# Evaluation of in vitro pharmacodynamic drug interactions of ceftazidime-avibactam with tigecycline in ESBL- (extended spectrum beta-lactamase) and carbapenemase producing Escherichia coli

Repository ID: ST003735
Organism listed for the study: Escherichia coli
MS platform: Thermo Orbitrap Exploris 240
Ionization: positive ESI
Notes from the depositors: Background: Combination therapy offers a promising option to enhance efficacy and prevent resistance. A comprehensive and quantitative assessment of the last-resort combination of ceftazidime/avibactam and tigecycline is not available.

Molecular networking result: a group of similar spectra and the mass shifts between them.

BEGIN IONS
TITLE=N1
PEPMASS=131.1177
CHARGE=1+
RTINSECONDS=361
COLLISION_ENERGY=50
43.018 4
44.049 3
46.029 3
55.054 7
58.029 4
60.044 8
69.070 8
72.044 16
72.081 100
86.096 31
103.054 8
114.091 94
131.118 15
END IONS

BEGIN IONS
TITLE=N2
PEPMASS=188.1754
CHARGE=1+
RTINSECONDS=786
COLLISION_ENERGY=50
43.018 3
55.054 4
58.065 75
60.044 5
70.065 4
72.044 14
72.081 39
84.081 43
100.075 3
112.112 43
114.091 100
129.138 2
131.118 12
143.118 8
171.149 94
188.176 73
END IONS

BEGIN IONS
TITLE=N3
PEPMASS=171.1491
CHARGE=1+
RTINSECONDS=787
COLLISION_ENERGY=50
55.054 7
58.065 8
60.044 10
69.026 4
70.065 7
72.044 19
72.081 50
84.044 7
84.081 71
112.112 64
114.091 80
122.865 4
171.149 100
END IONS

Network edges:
N2 - N3: 17.026 (+H3N)
N3 - N1: 40.031 (+C3H4)

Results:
N2: [M+H]+, C9H21N3O, C(N)CCNCCCCN=C(C)O, N8-Acetylspermidine [level 2]. Belongs to Organic acids and derivatives > Carboximidic acids and derivatives.
N3: Tentative composition C9H19N2O+. Estimated probability 0.83.
N1: C6H15N2O+; most likely C6H14N2O as [M+H]+. No structure assigned.
